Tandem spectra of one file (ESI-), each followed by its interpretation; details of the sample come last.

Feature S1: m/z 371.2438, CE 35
strong, 33-100% | 311.2226 [C18H31O4-]	329.2330 [C18H33O5-]
medium, 8-33% | 330.2365
weak, 0-8% | 309.2432	312.2260	327.2901	353.2321	353.2695
The ion is C20H35O6-. (p = 1.00).

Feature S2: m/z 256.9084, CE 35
strong, 33-100% | 176.9514 [C6H3Cl2O2-]
weak, 0-8% | 177.9547	210.9495
Likely formula C6H4Cl2O5S ([M-H]-, ion C6H3Cl2O5S-). Likely class: Organic sulfuric acids and derivatives. (p = 0.99).
Structure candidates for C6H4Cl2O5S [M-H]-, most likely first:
  O=S(=O)(O)Oc1cc(Cl)cc(Cl)c1O (in silico), p=0.04
  O=S(=O)(O)Oc1c(O)cc(Cl)cc1Cl (in silico), p=0.03
  O=S(=O)(O)Oc1c(Cl)ccc(Cl)c1O (in silico), p=0.03
  other, p=0.90

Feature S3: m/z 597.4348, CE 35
strong, 33-100% | 287.2228 [C16H31O4-]	309.2047 [C16H30NaO4-]
medium, 8-33% | 288.2262	307.1891 [C16H28NaO4-]	310.2081
weak, 0-8% | 269.2123	277.1784 [C15H26NaO3-]	279.1943	281.2486 [C18H33O2-]	315.0485	417.2404
The ion is C32H62NaO8-. Another ion of the same compound would help confirm this. (p = 0.96).

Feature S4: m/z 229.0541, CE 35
strong, 33-100% | 149.0972 [C10H13O-]
medium, 8-33% | 79.9577
weak, 0-8% | 150.1004	165.0919 [C10H13O2-]
Likely formula C10H14O4S ([M-H]-, ion C10H13O4S-). Likely class: Organic sulfuric acids and derivatives. (p = 0.99).
Structure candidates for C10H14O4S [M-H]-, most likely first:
  thymol sulfate, Cc1ccc(C(C)C)c(OS(=O)(=O)O)c1, p=0.10
  (2-methyl-5-propan-2-ylphenyl) hydrogen sulfate, Cc1ccc(C(C)C)cc1OS(=O)(=O)O, p=0.09
  other, p=0.81

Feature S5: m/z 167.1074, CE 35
strong, 33-100% | 149.0969 [C10H13O-]
medium, 8-33% | 59.0137 [C2H3O2-]	122.0326
weak, 0-8% | 68.9953	78.9585	80.9647	123.0082	150.0997
Likely formula C10H16O2 ([M-H]-, ion C10H15O2-). (p = 0.97).

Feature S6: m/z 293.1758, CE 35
strong, 33-100% | 221.1546 [C14H21O2-]	236.1053 [C13H16O4-•]
medium, 8-33% | 237.1087
weak, 0-8% | 222.1580
Likely formula C17H26O4 ([M-H]-, ion C17H25O4-). (p = 0.97).

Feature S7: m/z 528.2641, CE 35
strong, 33-100% | 448.3066 [C26H42NO5-]
medium, 8-33% | 303.2334 [C20H31O2-]	430.2963 [C26H40NO4-]	447.2945	449.3099	459.2698	460.2728	468.2732 [C25H40O8-•]
weak, 0-8% | 304.2369	331.2651	351.2542	353.1139	353.2700 [C21H37O4-]	431.3012	443.2108 [C22H35O7S-]	446.2913 [C26H40NO5-]	469.2260	469.2772	483.1966	483.2690	484.2007 [C23H34NO8S-]	484.2735 [C25H42NO6S-]	485.1945	509.3115
Likely formula C26H43NO8S ([M-H]-, ion C26H42NO8S-). Likely class: Steroids and steroid derivatives. (p = 0.94).

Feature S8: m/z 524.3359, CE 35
strong, 33-100% | 299.2588 [C18H35O3-]
medium, 8-33% | 300.2621
weak, 0-8% | 224.0690
Likely formula C25H52NO8P ([M-H]-, ion C25H51NO8P-). (p = 0.93).

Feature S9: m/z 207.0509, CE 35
strong, 33-100% | 161.0454 [C6H9O5-]
medium, 8-33% | 145.9307
weak, 0-8% | 162.0484	162.9826	163.0759	192.1151
The ion is C7H11O7-. (p = 0.95).

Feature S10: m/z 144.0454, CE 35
strong, 33-100% | 102.0348 [C7H4N-]
weak, 0-8% | 65.9983	83.0499	100.0763	100.9331	144.0450 [precursor]
Likely formula C9H7NO ([M-H]-, ion C9H6NO-). (p = 0.92).
Structure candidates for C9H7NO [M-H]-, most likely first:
  3-Acetylbenzonitrile, CC(=O)c1cccc(C#N)c1, p=0.18
  4-acetylbenzonitrile, CC(=O)c1ccc(C#N)cc1, p=0.06
  other, p=0.76

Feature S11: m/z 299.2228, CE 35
strong, 33-100% | 237.2222 [C16H29O-]	281.2122 [C17H29O3-]
medium, 8-33% | 282.2155
weak, 0-8% | 238.2256	253.2535	255.2329 [C16H31O2-]	282.9948	299.2225 [precursor]
Likely formula C17H32O4 ([M-H]-, ion C17H31O4-). (p = 0.98).

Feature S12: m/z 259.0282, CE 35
strong, 33-100% | 179.0712 [C10H11O3-]
medium, 8-33% | 224.0617
weak, 0-8% | 139.0069	180.0745	190.9283	225.0700
Likely formula C10H12O6S ([M-H]-, ion C10H11O6S-). (p = 0.97).
Structure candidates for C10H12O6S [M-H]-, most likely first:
  propyl 4-hydroxybenzoate sulfate, CCCOC(=O)c1ccc(OS(=O)(=O)O)cc1, p=0.05
  O=C(O)CCCc1ccc(OS(=O)(=O)O)cc1 (in silico), p=0.04
  COC(=O)CCc1ccc(OS(=O)(=O)O)cc1 (in silico), p=0.03
  other, p=0.88

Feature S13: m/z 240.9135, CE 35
strong, 33-100% | 160.9565 [C6H3Cl2O-]
Likely formula C6H4Cl2O4S ([M-H]-, ion C6H3Cl2O4S-). (p = 0.92).

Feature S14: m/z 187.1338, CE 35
strong, 33-100% | 141.1283 [C9H17O-]
weak, 0-8% | 142.1316	169.1232
The ion is C10H19O3-. (p = 0.99).

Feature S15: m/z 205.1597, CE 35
strong, 33-100% | 127.1127 [C8H15O-]
weak, 0-8% | 128.1159
The ion is C14H21O-. (p = 0.99).

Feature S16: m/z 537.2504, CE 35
strong, 33-100% | 493.2596 [C31H33N4O2-]
medium, 8-33% | 239.1190 [C15H15N2O-]	241.1347 [C15H17N2O-]	253.1346 [C16H17N2O-]	285.1244 [C16H17N2O3-]	299.1400 [C17H19N2O3-]	494.2633
weak, 0-8% | 227.1190 [C14H15N2O-]	237.1034	255.1503	300.1434	364.1663 [C21H22N3O3-]	370.1919	414.1816	465.2288 [C29H29N4O2-]	476.2777	477.2289	477.2812	478.2363	492.2505	522.2259
Likely formula C32H34N4O4 ([M-H]-, ion C32H33N4O4-). Likely class: Tetrapyrroles and derivatives. (p = 0.97).

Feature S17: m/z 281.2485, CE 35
strong, 33-100% | 263.2378 [C18H31O-]	281.2484 [precursor]
medium, 8-33% | 96.9600	237.2222 [C16H29O-]
weak, 0-8% | 193.1345	210.1609	237.1859 [C15H25O2-]	238.2256
Likely formula C18H34O2 ([M-H]-, ion C18H33O2-). Likely class: Fatty Acyls. (p = 0.93).

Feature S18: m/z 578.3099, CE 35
strong, 33-100% | 518.2880 [C25H45NO8P-]
medium, 8-33% | 519.2910
weak, 0-8% | 532.3035
The ion is C27H49NO10P-. Another ion of the same compound would help confirm this. (p = 0.90).

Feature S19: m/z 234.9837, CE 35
strong, 33-100% | 155.0268 [C8H8ClO-]
weak, 0-8% | 101.9410	145.9308	156.0302
Likely formula C8H9ClO4S ([M-H]-, ion C8H8ClO4S-). Likely class: Organic sulfuric acids and derivatives. (p = 0.98).

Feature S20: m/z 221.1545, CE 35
strong, 33-100% | 206.1310 [C13H18O2-•]
medium, 8-33% | 177.0919 [C11H13O2-]	205.1233 [C13H17O2-]	207.1345	221.1546 [precursor]
weak, 0-8% | 202.9981
Likely formula C14H22O2 ([M-H]-, ion C14H21O2-). (p = 0.99).
Structure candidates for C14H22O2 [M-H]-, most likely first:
  2,5-Di-tert-butylhydroquinone, CC(C)(C)c1cc(O)c(C(C)(C)C)cc1O, p=0.30
  2,3,5-triethyl-4-methoxy-6-methylphenol, CCc1c(O)c(C)c(CC)c(OC)c1CC, p=0.13
  2,6-Di-tert-butylhydroquinone, CC(C)(C)c1cc(O)cc(C(C)(C)C)c1O, p=0.10
  3,4,5,6-tetraethylbenzene-1,2-diol, CCc1c(O)c(O)c(CC)c(CC)c1CC, p=0.09
  other, p=0.38

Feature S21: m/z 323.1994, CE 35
strong, 33-100% | 287.2225 [C16H31O4-]
medium, 8-33% | 288.2259
weak, 0-8% | 279.1962	305.1756
Likely formula C16H32O4 ([M+Cl]-, ion C16H32ClO4-). Likely class: Fatty Acyls. (p = 0.97).
Structure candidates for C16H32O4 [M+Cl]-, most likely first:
  8,16-dihydroxyhexadecanoic acid, O=C(O)CCCCCCC(O)CCCCCCCCO, p=0.16
  7,16-dihydroxyhexadecanoic acid, O=C(O)CCCCCC(O)CCCCCCCCCO, p=0.15
  10,16-dihydroxyhexadecanoic acid, O=C(O)CCCCCCCCC(O)CCCCCCO, p=0.13
  other, p=0.56

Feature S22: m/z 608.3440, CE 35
strong, 33-100% | 432.3117 [C26H42NO4-]
medium, 8-33% | 433.3148
The ion is C32H50NO10-. (p = 0.91).
Structure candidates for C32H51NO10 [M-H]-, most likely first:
  CC(CCC(=O)NCC(=O)O)C1CCC2C3CCC4CC(OC5OC(C(=O)O)C(O)C(O)C5O)CCC4(C)C3CCC12C, p=0.29
  CCCC(O)CCCCC=CCCCCCCCC(=O)NCCc1ccc(OC2OC(C(=O)O)C(O)C(O)C2O)c(O)c1 (in silico), p=0.04
  other, p=0.67
